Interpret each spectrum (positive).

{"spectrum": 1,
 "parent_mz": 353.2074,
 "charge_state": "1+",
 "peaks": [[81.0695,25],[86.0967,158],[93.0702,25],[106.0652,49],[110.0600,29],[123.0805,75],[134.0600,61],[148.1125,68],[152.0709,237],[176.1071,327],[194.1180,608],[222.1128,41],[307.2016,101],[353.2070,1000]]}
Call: Likely formula C18H28N2O5 ([M+H]+, ion C18H29N2O5+). Class: Carboxylic acids and derivatives. (p = 0.82). Retention time: 8.4 min.
Peak formulas, by exact mass: 81.0695 = C6H9+; 86.0967 = C5H12N+; 93.0702 = C7H9+; 106.0652 = C7H8N+; 110.0600 = C6H8NO+; 123.0805 = C8H11O+; 134.0600 = C8H8NO+; 148.1125 = C10H14N+; 152.0709 = C8H10NO2+; 176.1071 = C11H14NO+; 194.1180 = C11H16NO2+; 222.1128 = C12H16NO3+; 307.2016 = C17H27N2O3+ (CH2O2 lost); 353.2070 = precursor

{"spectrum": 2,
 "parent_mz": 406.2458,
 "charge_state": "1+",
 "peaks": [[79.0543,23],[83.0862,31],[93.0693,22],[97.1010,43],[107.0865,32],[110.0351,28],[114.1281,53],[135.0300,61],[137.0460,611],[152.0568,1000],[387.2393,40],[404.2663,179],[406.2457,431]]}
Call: Likely formula C20H31N5O4 ([M+H]+, ion C20H32N5O4+). (p = 0.92). Retention time: 8.7 min.
Ranked candidates for C20H31N5O4 [M+H]+: O=C(O)CCCCCCCCCCCCCC(=O)Nc1nc2[nH]cnc2c(=O)[nH]1 (in silico): 0.22; other: 0.78
Peak formulas, by exact mass: 97.1010 = C7H13+; 114.1281 = C7H16N+; 135.0300 = C5H3N4O+; 137.0460 = C5H5N4O+; 152.0568 = C5H6N5O+; 406.2457 = precursor

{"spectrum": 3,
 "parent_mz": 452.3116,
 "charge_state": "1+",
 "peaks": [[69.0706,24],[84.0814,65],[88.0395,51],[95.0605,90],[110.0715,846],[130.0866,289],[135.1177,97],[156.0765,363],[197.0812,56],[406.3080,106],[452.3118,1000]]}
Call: Likely formula C24H41N3O5 ([M+H]+, ion C24H42N3O5+). Class: Carboxylic acids and derivatives. (p = 0.93). Retention time: 8.5 min.
Ranked candidates for C24H41N3O5 [M+H]+: O=C(O)CCCCCCCCCCCCCCCCC(=O)NC(Cc1cnc[nH]1)C(=O)O (in silico): 0.18; other: 0.82
Peak formulas, by exact mass: 84.0814 = C5H10N+; 88.0395 = C3H6NO2+; 95.0605 = C5H7N2+; 110.0715 = C5H8N3+; 130.0866 = C6H12NO2+; 135.1177 = C10H15+; 156.0765 = C6H10N3O2+; 197.0812 = C10H13O4+; 406.3080 = C23H40N3O3+ (CH2O2 lost); 452.3118 = precursor

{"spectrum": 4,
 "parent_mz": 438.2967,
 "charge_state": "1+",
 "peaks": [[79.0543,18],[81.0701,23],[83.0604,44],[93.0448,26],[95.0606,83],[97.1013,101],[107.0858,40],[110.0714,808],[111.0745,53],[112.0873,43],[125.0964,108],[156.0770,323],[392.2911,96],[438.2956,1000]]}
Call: Likely formula C23H39N3O5 ([M+H]+, ion C23H40N3O5+). Class: Carboxylic acids and derivatives. (p = 0.96). Retention time: 8.4 min.
Ranked candidates for C23H39N3O5 [M+H]+: O=C(O)CCCCCCCCCCCCCCCC(=O)NC(Cc1cnc[nH]1)C(=O)O (in silico): 0.12; CCCCCCCCOC(=O)CCCCCCCC(=O)NC(Cc1cnc[nH]1)C(=O)O (in silico): 0.04; other: 0.84
Peak formulas, by exact mass: 83.0604 = C4H7N2+; 95.0606 = C5H7N2+; 97.1013 = C7H13+; 107.0858 = C8H11+; 110.0714 = C5H8N3+; 112.0873 = C5H10N3+; 125.0964 = C8H13O+; 156.0770 = C6H10N3O2+; 392.2911 = C22H38N3O3+ (CH2O2 lost); 438.2956 = precursor

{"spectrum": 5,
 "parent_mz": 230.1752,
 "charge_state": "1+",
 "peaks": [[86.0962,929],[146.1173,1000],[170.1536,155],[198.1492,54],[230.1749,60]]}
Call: Likely formula C12H23NO3 ([M+H]+, ion C12H24NO3+). Class: Carboxylic acids and derivatives. (p = 0.99). Retention time: 8.6 min.
Ranked candidates for C12H23NO3 [M+H]+: methyl 4-methyl-2-(pentanoylamino)pentanoate, CCCCC(=O)NC(CC(C)C)C(=O)OC: 0.10; other: 0.90
Peak formulas, by exact mass: 86.0962 = C5H12N+; 146.1173 = C7H16NO2+ (C5H8O lost); 170.1536 = C10H20NO+ (C2H4O2 lost); 198.1492 = C11H20NO2+ (CH4O lost); 230.1749 = precursor

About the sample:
Sample origin: Pseudoalteromonas
Instrument: impact II
Medium: agar
Strain: Of5-H5
Extract: Wet
Study: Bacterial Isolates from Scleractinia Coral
